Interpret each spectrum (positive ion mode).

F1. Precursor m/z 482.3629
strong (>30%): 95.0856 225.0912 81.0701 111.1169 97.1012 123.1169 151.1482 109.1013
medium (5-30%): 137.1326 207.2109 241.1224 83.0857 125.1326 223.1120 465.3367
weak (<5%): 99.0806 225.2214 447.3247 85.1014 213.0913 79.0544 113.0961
Ion formula C31H48NO3+; adduct and structure open. Retention 593 s.
Peaks: m/z 465.3367 C31H45O3+ loss of NH3 | m/z 241.1224 C16H17O2+ | m/z 225.0912 C15H13O2+ | m/z 223.1120 C16H15O+ | m/z 207.2109 C15H27+ | m/z 151.1482 C11H19+ | m/z 137.1326 C10H17+ | m/z 125.1326 C9H17+ | m/z 123.1169 C9H15+ | m/z 111.1169 C8H15+ | m/z 109.1013 C8H13+ | m/z 99.0806 C6H11O+ | m/z 97.1012 C7H13+ | m/z 95.0856 C7H11+ | m/z 83.0857 C6H11+ | m/z 81.0701 C6H9+

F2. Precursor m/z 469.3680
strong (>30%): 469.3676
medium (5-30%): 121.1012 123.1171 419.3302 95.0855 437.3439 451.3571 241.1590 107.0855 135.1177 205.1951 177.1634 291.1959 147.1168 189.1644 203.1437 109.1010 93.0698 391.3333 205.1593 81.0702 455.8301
Ion formula C31H49O3+; adduct and structure open. Retention 525 s.
Peaks: m/z 469.3676 precursor | m/z 451.3571 C31H47O2+ loss of H2O | m/z 419.3302 C30H43O+ loss of CH6O2 | m/z 291.1959 C18H27O3+ | m/z 241.1590 C17H21O+ | m/z 205.1951 C15H25+ | m/z 205.1593 C14H21O+ | m/z 203.1437 C14H19O+ | m/z 189.1644 C14H21+ | m/z 177.1634 C13H21+ | m/z 147.1168 C11H15+ | m/z 135.1177 C10H15+ | m/z 123.1171 C9H15+ | m/z 109.1010 C8H13+ | m/z 107.0855 C8H11+ | m/z 95.0855 C7H11+ | m/z 93.0698 C7H9+ | m/z 81.0702 C6H9+

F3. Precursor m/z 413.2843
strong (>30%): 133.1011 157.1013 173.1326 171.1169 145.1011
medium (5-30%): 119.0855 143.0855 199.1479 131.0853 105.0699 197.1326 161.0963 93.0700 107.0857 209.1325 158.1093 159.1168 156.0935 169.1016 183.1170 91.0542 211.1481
Formula only (level 4): ion C30H37O+; adduct uncertain. Retention 553 s.
Peaks: m/z 211.1481 C16H19+ | m/z 209.1325 C16H17+ | m/z 199.1479 C15H19+ | m/z 197.1326 C15H17+ | m/z 183.1170 C14H15+ | m/z 173.1326 C13H17+ | m/z 171.1169 C13H15+ | m/z 169.1016 C13H13+ | m/z 161.0963 C11H13O+ | m/z 159.1168 C12H15+ | m/z 158.1093 C12H14+• | m/z 157.1013 C12H13+ | m/z 156.0935 C12H12+• | m/z 145.1011 C11H13+ | m/z 143.0855 C11H11+ | m/z 131.0853 C10H11+ | m/z 119.0855 C9H11+ | m/z 107.0857 C8H11+ | m/z 105.0699 C8H9+ | m/z 93.0700 C7H9+ | m/z 91.0542 C7H7+

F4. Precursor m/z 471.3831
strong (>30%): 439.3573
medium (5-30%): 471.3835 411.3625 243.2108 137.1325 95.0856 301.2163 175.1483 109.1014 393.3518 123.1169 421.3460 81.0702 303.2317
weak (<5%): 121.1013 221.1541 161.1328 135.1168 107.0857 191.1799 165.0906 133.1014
Ion C31H51O3+, likely [M+H]+ of C31H50O3; structure open. Retention 593 s.
Peaks: m/z 471.3835 precursor | m/z 439.3573 C30H47O2+ loss of CH4O | m/z 421.3460 C30H45O+ loss of CH6O2 | m/z 411.3625 C29H47O+ loss of C2H4O2 | m/z 393.3518 C29H45+ loss of C2H6O3 | m/z 303.2317 C20H31O2+ | m/z 301.2163 C20H29O2+ | m/z 243.2108 C18H27+ | m/z 221.1541 C14H21O2+ | m/z 175.1483 C13H19+ | m/z 161.1328 C12H17+ | m/z 137.1325 C10H17+ | m/z 123.1169 C9H15+ | m/z 109.1014 C8H13+ | m/z 95.0856 C7H11+ | m/z 81.0702 C6H9+

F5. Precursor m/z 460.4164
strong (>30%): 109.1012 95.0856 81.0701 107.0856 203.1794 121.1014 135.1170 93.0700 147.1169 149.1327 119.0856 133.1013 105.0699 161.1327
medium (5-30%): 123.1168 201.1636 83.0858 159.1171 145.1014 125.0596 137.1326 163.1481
Ion C30H54NO2+, likely [M+NH4]+ of C30H50O2; structure open. Class: Prenol lipids. Retention 588 s.
Peaks: m/z 203.1794 C15H23+ | m/z 201.1636 C15H21+ | m/z 163.1481 C12H19+ | m/z 161.1327 C12H17+ | m/z 159.1171 C12H15+ | m/z 149.1327 C11H17+ | m/z 147.1169 C11H15+ | m/z 145.1014 C11H13+ | m/z 137.1326 C10H17+ | m/z 135.1170 C10H15+ | m/z 125.0596 C7H9O2+ | m/z 123.1168 C9H15+ | m/z 119.0856 C9H11+ | m/z 109.1012 C8H13+ | m/z 107.0856 C8H11+ | m/z 105.0699 C8H9+ | m/z 95.0856 C7H11+ | m/z 93.0700 C7H9+ | m/z 83.0858 C6H11+ | m/z 81.0701 C6H9+
Ranked candidates for C30H50O2 [M+NH4]+: diepoxysqualene, CC(=CCCC=C(C)CCC=C(C)CCC1OC1(C)C)CCC=C(C)CCC1OC1(C)C: 20% | CC(=CCCC=C(C)CCC1OC1(C)C)CCC=C(C)CCC=C(C)CCC1OC1(C)C: 3% | other: 77%

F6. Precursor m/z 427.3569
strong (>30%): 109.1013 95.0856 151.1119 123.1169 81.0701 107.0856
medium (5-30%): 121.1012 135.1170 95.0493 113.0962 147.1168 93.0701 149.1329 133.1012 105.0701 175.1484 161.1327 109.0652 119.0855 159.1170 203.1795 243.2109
Ion formula C29H47O2+; adduct and structure open. Retention 548 s.
Peaks: m/z 243.2109 C18H27+ | m/z 203.1795 C15H23+ | m/z 175.1484 C13H19+ | m/z 161.1327 C12H17+ | m/z 159.1170 C12H15+ | m/z 151.1119 C10H15O+ | m/z 149.1329 C11H17+ | m/z 147.1168 C11H15+ | m/z 135.1170 C10H15+ | m/z 123.1169 C9H15+ | m/z 119.0855 C9H11+ | m/z 113.0962 C7H13O+ | m/z 109.1013 C8H13+ | m/z 109.0652 C7H9O+ | m/z 107.0856 C8H11+ | m/z 105.0701 C8H9+ | m/z 95.0856 C7H11+ | m/z 95.0493 C6H7O+ | m/z 93.0701 C7H9+ | m/z 81.0701 C6H9+

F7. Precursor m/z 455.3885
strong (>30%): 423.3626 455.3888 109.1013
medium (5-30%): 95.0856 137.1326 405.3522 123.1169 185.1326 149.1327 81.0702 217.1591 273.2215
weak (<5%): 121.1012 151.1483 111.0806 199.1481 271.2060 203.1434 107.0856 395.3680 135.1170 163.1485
Ion formula C31H51O2+; adduct and structure open. Retention 608 s.
Peaks: m/z 455.3888 precursor | m/z 423.3626 C30H47O+ loss of CH4O | m/z 405.3522 C30H45+ loss of CH6O2 | m/z 273.2215 C19H29O+ | m/z 271.2060 C19H27O+ | m/z 217.1591 C15H21O+ | m/z 203.1434 C14H19O+ | m/z 199.1481 C15H19+ | m/z 185.1326 C14H17+ | m/z 151.1483 C11H19+ | m/z 149.1327 C11H17+ | m/z 137.1326 C10H17+ | m/z 123.1169 C9H15+ | m/z 111.0806 C7H11O+ | m/z 109.1013 C8H13+ | m/z 107.0856 C8H11+ | m/z 95.0856 C7H11+ | m/z 81.0702 C6H9+

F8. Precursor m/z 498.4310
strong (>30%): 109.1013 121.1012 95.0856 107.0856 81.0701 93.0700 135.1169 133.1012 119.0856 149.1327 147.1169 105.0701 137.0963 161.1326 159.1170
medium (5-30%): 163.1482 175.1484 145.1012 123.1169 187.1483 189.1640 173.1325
Ion formula C33H56NO2+; adduct and structure open. Retention 597 s.
Peaks: m/z 189.1640 C14H21+ | m/z 187.1483 C14H19+ | m/z 175.1484 C13H19+ | m/z 173.1325 C13H17+ | m/z 163.1482 C12H19+ | m/z 161.1326 C12H17+ | m/z 159.1170 C12H15+ | m/z 149.1327 C11H17+ | m/z 147.1169 C11H15+ | m/z 145.1012 C11H13+ | m/z 137.0963 C9H13O+ | m/z 135.1169 C10H15+ | m/z 123.1169 C9H15+ | m/z 119.0856 C9H11+ | m/z 109.1013 C8H13+ | m/z 107.0856 C8H11+ | m/z 105.0701 C8H9+ | m/z 95.0856 C7H11+ | m/z 93.0700 C7H9+ | m/z 81.0701 C6H9+

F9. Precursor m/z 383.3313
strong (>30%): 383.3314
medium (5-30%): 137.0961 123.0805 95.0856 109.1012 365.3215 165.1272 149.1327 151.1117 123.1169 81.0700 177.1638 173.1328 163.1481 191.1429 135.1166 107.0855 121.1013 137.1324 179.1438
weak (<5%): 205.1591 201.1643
Ion formula C27H43O+; adduct and structure open. Retention 601 s.
Peaks: m/z 383.3314 precursor | m/z 365.3215 C27H41+ loss of H2O | m/z 205.1591 C14H21O+ | m/z 201.1643 C15H21+ | m/z 191.1429 C13H19O+ | m/z 179.1438 C12H19O+ | m/z 177.1638 C13H21+ | m/z 173.1328 C13H17+ | m/z 165.1272 C11H17O+ | m/z 163.1481 C12H19+ | m/z 151.1117 C10H15O+ | m/z 149.1327 C11H17+ | m/z 137.1324 C10H17+ | m/z 137.0961 C9H13O+ | m/z 135.1166 C10H15+ | m/z 123.1169 C9H15+ | m/z 123.0805 C8H11O+ | m/z 109.1012 C8H13+ | m/z 107.0855 C8H11+ | m/z 95.0856 C7H11+ | m/z 81.0700 C6H9+

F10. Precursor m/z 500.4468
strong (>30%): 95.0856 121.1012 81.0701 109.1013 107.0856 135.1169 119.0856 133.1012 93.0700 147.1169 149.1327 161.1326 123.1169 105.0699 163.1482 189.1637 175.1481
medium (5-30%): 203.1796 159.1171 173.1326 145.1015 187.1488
Ion C33H58NO2+, likely [M+NH4]+ of C33H54O2; structure open. Retention 603 s.
Peaks: m/z 203.1796 C15H23+ | m/z 189.1637 C14H21+ | m/z 187.1488 C14H19+ | m/z 175.1481 C13H19+ | m/z 173.1326 C13H17+ | m/z 163.1482 C12H19+ | m/z 161.1326 C12H17+ | m/z 159.1171 C12H15+ | m/z 149.1327 C11H17+ | m/z 147.1169 C11H15+ | m/z 145.1015 C11H13+ | m/z 135.1169 C10H15+ | m/z 123.1169 C9H15+ | m/z 119.0856 C9H11+ | m/z 109.1013 C8H13+ | m/z 107.0856 C8H11+ | m/z 105.0699 C8H9+ | m/z 95.0856 C7H11+ | m/z 93.0700 C7H9+ | m/z 81.0701 C6H9+

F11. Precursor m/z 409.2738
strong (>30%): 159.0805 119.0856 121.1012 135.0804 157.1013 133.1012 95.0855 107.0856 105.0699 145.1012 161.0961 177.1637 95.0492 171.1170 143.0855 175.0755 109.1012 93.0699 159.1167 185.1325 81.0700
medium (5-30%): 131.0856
Ion C27H37O3+, likely [M+H]+ of C27H36O3; structure open. Retention 545 s.
Peaks: m/z 185.1325 C14H17+ | m/z 177.1637 C13H21+ | m/z 175.0755 C11H11O2+ | m/z 171.1170 C13H15+ | m/z 161.0961 C11H13O+ | m/z 159.1167 C12H15+ | m/z 159.0805 C11H11O+ | m/z 157.1013 C12H13+ | m/z 145.1012 C11H13+ | m/z 143.0855 C11H11+ | m/z 135.0804 C9H11O+ | m/z 131.0856 C10H11+ | m/z 119.0856 C9H11+ | m/z 109.1012 C8H13+ | m/z 107.0856 C8H11+ | m/z 105.0699 C8H9+ | m/z 95.0855 C7H11+ | m/z 95.0492 C6H7O+ | m/z 93.0699 C7H9+ | m/z 81.0700 C6H9+
Ranked candidates for C27H36O3 [M+H]+: Apo-10'-violaxanthal, CC(C=CC=O)=CC=CC=C(C)C=CC=C(C)C=CC12OC1(C)CC(O)CC2(C)C: 16% | CC(C=CC=O)=CC=CC=C(C)C=CC=C(C)C1C=C2C(C)(C)CC(O)CC2(C)O1 (in silico): 7% | other: 77%

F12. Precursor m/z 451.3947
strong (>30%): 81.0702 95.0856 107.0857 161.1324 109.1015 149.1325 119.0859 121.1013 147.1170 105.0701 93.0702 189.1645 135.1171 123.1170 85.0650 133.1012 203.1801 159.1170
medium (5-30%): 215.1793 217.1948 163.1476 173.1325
Ion formula C32H51O+; adduct and structure open. Retention 541 s.
Peaks: m/z 217.1948 C16H25+ | m/z 215.1793 C16H23+ | m/z 203.1801 C15H23+ | m/z 189.1645 C14H21+ | m/z 173.1325 C13H17+ | m/z 163.1476 C12H19+ | m/z 161.1324 C12H17+ | m/z 159.1170 C12H15+ | m/z 149.1325 C11H17+ | m/z 147.1170 C11H15+ | m/z 135.1171 C10H15+ | m/z 123.1170 C9H15+ | m/z 119.0859 C9H11+ | m/z 109.1015 C8H13+ | m/z 107.0857 C8H11+ | m/z 105.0701 C8H9+ | m/z 95.0856 C7H11+ | m/z 93.0702 C7H9+ | m/z 85.0650 C5H9O+ | m/z 81.0702 C6H9+

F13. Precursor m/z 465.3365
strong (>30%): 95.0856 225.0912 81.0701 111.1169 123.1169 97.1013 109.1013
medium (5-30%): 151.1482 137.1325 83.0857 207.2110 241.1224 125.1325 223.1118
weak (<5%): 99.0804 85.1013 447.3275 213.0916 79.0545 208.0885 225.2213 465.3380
Ion formula C31H45O3+; adduct and structure open. Another ion of the same compound would help confirm this. Retention 593 s.
Peaks: m/z 465.3380 precursor | m/z 241.1224 C16H17O2+ | m/z 225.0912 C15H13O2+ | m/z 223.1118 C16H15O+ | m/z 207.2110 C15H27+ | m/z 151.1482 C11H19+ | m/z 137.1325 C10H17+ | m/z 125.1325 C9H17+ | m/z 123.1169 C9H15+ | m/z 111.1169 C8H15+ | m/z 109.1013 C8H13+ | m/z 99.0804 C6H11O+ | m/z 97.1013 C7H13+ | m/z 95.0856 C7H11+ | m/z 83.0857 C6H11+ | m/z 81.0701 C6H9+

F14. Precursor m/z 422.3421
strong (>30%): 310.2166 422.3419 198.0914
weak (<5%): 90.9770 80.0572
Ion formula C29H44NO+; adduct and structure open. Retention 567 s.
Peaks: m/z 422.3419 precursor | m/z 310.2166 C21H28NO+ | m/z 198.0914 C13H12NO+

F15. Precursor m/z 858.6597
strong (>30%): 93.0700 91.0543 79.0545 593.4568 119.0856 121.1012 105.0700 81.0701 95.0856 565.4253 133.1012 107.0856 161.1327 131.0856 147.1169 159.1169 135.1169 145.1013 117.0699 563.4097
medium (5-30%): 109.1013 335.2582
triacylglycerol; TG 52:11; C55H84O6; [M+NH4]+. Retention 608 s.
Peaks: m/z 593.4568 C39H61O4+ | m/z 565.4253 C37H57O4+ | m/z 563.4097 C37H55O4+ | m/z 335.2582 C21H35O3+ | m/z 161.1327 C12H17+ | m/z 159.1169 C12H15+ | m/z 147.1169 C11H15+ | m/z 145.1013 C11H13+ | m/z 135.1169 C10H15+ | m/z 131.0856 C10H11+ | m/z 119.0856 C9H11+ | m/z 117.0699 C9H9+ | m/z 109.1013 C8H13+ | m/z 107.0856 C8H11+ | m/z 105.0700 C8H9+ | m/z 95.0856 C7H11+ | m/z 93.0700 C7H9+ | m/z 91.0543 C7H7+ | m/z 81.0701 C6H9+ | m/z 79.0545 C6H7+

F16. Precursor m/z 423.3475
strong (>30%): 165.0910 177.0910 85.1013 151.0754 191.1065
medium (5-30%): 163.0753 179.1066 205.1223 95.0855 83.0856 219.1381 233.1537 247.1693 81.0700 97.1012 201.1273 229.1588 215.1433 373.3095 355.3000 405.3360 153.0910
Ion formula probably C26H47O4+. Retention 597 s.
Peaks: m/z 405.3360 C26H45O3+ loss of H2O | m/z 373.3095 C25H41O2+ loss of CH6O2 | m/z 355.3000 C25H39O+ loss of CH8O3 | m/z 229.1588 C16H21O+ | m/z 219.1381 C14H19O2+ | m/z 215.1433 C15H19O+ | m/z 205.1223 C13H17O2+ | m/z 201.1273 C14H17O+ | m/z 191.1065 C12H15O2+ | m/z 179.1066 C11H15O2+ | m/z 177.0910 C11H13O2+ | m/z 165.0910 C10H13O2+ | m/z 163.0753 C10H11O2+ | m/z 153.0910 C9H13O2+ | m/z 151.0754 C9H11O2+ | m/z 97.1012 C7H13+ | m/z 95.0855 C7H11+ | m/z 85.1013 C6H13+ | m/z 83.0856 C6H11+ | m/z 81.0700 C6H9+

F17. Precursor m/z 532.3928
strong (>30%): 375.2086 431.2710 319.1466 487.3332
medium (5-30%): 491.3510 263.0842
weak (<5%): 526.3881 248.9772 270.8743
Ion formula C32H55NO3P+; adduct and structure open. Retention 567 s.
Peaks: m/z 491.3510 C29H50NO3P+• | m/z 487.3332 C30H48O3P+ loss of C2H7N | m/z 431.2710 C26H40O3P+ | m/z 375.2086 C22H32O3P+ | m/z 319.1466 C18H24O3P+ | m/z 263.0842 C14H16O3P+
Ranked candidates for C32H51O3P [M+NH4]+: Irgafos 38, CCOP(Oc1c(C)cc(C(C)(C)C)cc1C(C)(C)C)Oc1c(C)cc(C(C)(C)C)cc1C(C)(C)C: 30% | other: 70%

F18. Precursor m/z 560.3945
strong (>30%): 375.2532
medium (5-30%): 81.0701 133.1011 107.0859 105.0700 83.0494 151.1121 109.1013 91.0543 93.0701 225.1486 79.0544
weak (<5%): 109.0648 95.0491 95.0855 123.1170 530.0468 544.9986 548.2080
[M+NH4]+ of TG 30:6, C33H50O6 (rule-based lipid annotation). Retention 572 s.
Peaks: m/z 375.2532 C23H35O4+ | m/z 225.1486 C13H21O3+ | m/z 151.1121 C10H15O+ | m/z 109.1013 C8H13+ | m/z 107.0859 C8H11+ | m/z 105.0700 C8H9+ | m/z 93.0701 C7H9+ | m/z 91.0543 C7H7+ | m/z 83.0494 C5H7O+ | m/z 81.0701 C6H9+ | m/z 79.0544 C6H7+

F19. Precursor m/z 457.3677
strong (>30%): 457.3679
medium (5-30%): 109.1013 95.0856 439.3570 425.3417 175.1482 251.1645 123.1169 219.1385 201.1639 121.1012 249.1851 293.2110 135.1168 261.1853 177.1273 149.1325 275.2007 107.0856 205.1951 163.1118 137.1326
Ion formula C30H49O3+; adduct and structure open. Retention 560 s.
Peaks: m/z 457.3679 precursor | m/z 439.3570 C30H47O2+ loss of H2O | m/z 425.3417 C29H45O2+ loss of CH4O | m/z 293.2110 C18H29O3+ | m/z 275.2007 C18H27O2+ | m/z 261.1853 C17H25O2+ | m/z 251.1645 C15H23O3+ | m/z 249.1851 C16H25O2+ | m/z 219.1385 C14H19O2+ | m/z 205.1951 C15H25+ | m/z 201.1639 C15H21+ | m/z 177.1273 C12H17O+ | m/z 175.1482 C13H19+ | m/z 163.1118 C11H15O+ | m/z 149.1325 C11H17+ | m/z 137.1326 C10H17+ | m/z 135.1168 C10H15+ | m/z 123.1169 C9H15+ | m/z 109.1013 C8H13+ | m/z 107.0856 C8H11+ | m/z 95.0856 C7H11+

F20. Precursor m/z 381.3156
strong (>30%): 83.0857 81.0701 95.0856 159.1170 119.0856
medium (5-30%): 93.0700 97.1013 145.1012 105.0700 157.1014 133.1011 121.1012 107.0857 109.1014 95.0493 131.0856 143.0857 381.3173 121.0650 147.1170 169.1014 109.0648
Ion formula probably C27H41O+. Retention 589 s.
Peaks: m/z 381.3173 precursor | m/z 169.1014 C13H13+ | m/z 159.1170 C12H15+ | m/z 157.1014 C12H13+ | m/z 147.1170 C11H15+ | m/z 145.1012 C11H13+ | m/z 143.0857 C11H11+ | m/z 131.0856 C10H11+ | m/z 121.0650 C8H9O+ | m/z 119.0856 C9H11+ | m/z 109.1014 C8H13+ | m/z 109.0648 C7H9O+ | m/z 107.0857 C8H11+ | m/z 105.0700 C8H9+ | m/z 97.1013 C7H13+ | m/z 95.0856 C7H11+ | m/z 95.0493 C6H7O+ | m/z 93.0700 C7H9+ | m/z 83.0857 C6H11+ | m/z 81.0701 C6H9+

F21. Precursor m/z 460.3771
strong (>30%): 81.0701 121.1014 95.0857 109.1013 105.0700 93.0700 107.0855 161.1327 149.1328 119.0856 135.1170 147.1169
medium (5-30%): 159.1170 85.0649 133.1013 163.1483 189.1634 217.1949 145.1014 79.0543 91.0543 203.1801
Ion C29H50NO3+, likely [M+NH4]+ of C29H46O3; structure open. Retention 528 s.
Peaks: m/z 217.1949 C16H25+ | m/z 203.1801 C15H23+ | m/z 189.1634 C14H21+ | m/z 163.1483 C12H19+ | m/z 161.1327 C12H17+ | m/z 159.1170 C12H15+ | m/z 149.1328 C11H17+ | m/z 147.1169 C11H15+ | m/z 145.1014 C11H13+ | m/z 135.1170 C10H15+ | m/z 119.0856 C9H11+ | m/z 109.1013 C8H13+ | m/z 107.0855 C8H11+ | m/z 105.0700 C8H9+ | m/z 95.0857 C7H11+ | m/z 93.0700 C7H9+ | m/z 91.0543 C7H7+ | m/z 85.0649 C5H9O+ | m/z 81.0701 C6H9+ | m/z 79.0543 C6H7+

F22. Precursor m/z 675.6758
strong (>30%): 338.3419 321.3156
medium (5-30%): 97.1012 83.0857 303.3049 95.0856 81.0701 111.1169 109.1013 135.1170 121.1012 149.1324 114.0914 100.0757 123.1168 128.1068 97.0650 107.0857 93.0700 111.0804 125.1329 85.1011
Ion formula C44H87N2O2+; adduct and structure open. Class: Fatty Acyls. Retention 547 s.
Peaks: m/z 338.3419 C22H44NO+ | m/z 321.3156 C22H41O+ | m/z 303.3049 C22H39+ | m/z 149.1324 C11H17+ | m/z 135.1170 C10H15+ | m/z 128.1068 C7H14NO+ | m/z 125.1329 C9H17+ | m/z 123.1168 C9H15+ | m/z 114.0914 C6H12NO+ | m/z 111.1169 C8H15+ | m/z 111.0804 C7H11O+ | m/z 109.1013 C8H13+ | m/z 107.0857 C8H11+ | m/z 100.0757 C5H10NO+ | m/z 97.1012 C7H13+ | m/z 97.0650 C6H9O+ | m/z 95.0856 C7H11+ | m/z 93.0700 C7H9+ | m/z 85.1011 C6H13+ | m/z 83.0857 C6H11+ | m/z 81.0701 C6H9+

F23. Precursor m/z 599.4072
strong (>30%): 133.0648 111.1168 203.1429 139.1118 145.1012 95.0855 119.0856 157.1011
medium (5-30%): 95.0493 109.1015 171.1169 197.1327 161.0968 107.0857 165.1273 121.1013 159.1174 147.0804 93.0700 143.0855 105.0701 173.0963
Ion formula C40H55O4+; adduct and structure open. Retention 548 s.
Peaks: m/z 203.1429 C14H19O+ | m/z 197.1327 C15H17+ | m/z 173.0963 C12H13O+ | m/z 171.1169 C13H15+ | m/z 165.1273 C11H17O+ | m/z 161.0968 C11H13O+ | m/z 159.1174 C12H15+ | m/z 157.1011 C12H13+ | m/z 147.0804 C10H11O+ | m/z 145.1012 C11H13+ | m/z 143.0855 C11H11+ | m/z 139.1118 C9H15O+ | m/z 133.0648 C9H9O+ | m/z 119.0856 C9H11+ | m/z 111.1168 C8H15+ | m/z 109.1015 C8H13+ | m/z 107.0857 C8H11+ | m/z 105.0701 C8H9+ | m/z 95.0855 C7H11+ | m/z 95.0493 C6H7O+ | m/z 93.0700 C7H9+

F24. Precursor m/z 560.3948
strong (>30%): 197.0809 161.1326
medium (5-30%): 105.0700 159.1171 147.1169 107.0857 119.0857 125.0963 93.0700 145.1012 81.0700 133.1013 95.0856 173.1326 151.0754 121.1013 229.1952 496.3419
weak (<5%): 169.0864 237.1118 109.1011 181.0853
Ion formula probably C33H54NO6+. Retention 540 s.
Peaks: m/z 496.3419 C31H46NO4+ loss of C2H8O2 | m/z 237.1118 C13H17O4+ | m/z 229.1952 C17H25+ | m/z 197.0809 C10H13O4+ | m/z 181.0853 C10H13O3+ | m/z 173.1326 C13H17+ | m/z 169.0864 C9H13O3+ | m/z 161.1326 C12H17+ | m/z 159.1171 C12H15+ | m/z 151.0754 C9H11O2+ | m/z 147.1169 C11H15+ | m/z 145.1012 C11H13+ | m/z 125.0963 C8H13O+ | m/z 119.0857 C9H11+ | m/z 109.1011 C8H13+ | m/z 107.0857 C8H11+ | m/z 105.0700 C8H9+ | m/z 95.0856 C7H11+ | m/z 93.0700 C7H9+ | m/z 81.0700 C6H9+

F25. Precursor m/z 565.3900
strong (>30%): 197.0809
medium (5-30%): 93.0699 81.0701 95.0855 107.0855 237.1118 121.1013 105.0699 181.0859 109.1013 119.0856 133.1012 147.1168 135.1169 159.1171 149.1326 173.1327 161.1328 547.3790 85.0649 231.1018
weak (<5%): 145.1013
Ion formula probably C36H53O5+. Retention 574 s.
Peaks: m/z 547.3790 C36H51O4+ loss of H2O | m/z 237.1118 C13H17O4+ | m/z 231.1018 C14H15O3+ | m/z 197.0809 C10H13O4+ | m/z 181.0859 C10H13O3+ | m/z 173.1327 C13H17+ | m/z 161.1328 C12H17+ | m/z 159.1171 C12H15+ | m/z 149.1326 C11H17+ | m/z 147.1168 C11H15+ | m/z 145.1013 C11H13+ | m/z 135.1169 C10H15+ | m/z 119.0856 C9H11+ | m/z 109.1013 C8H13+ | m/z 107.0855 C8H11+ | m/z 105.0699 C8H9+ | m/z 95.0855 C7H11+ | m/z 93.0699 C7H9+ | m/z 85.0649 C5H9O+ | m/z 81.0701 C6H9+

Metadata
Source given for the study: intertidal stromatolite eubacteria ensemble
Acquired on: Q Exactive
Preparation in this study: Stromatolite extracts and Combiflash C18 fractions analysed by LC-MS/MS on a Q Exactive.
Setting: intertidal pool
Dataset: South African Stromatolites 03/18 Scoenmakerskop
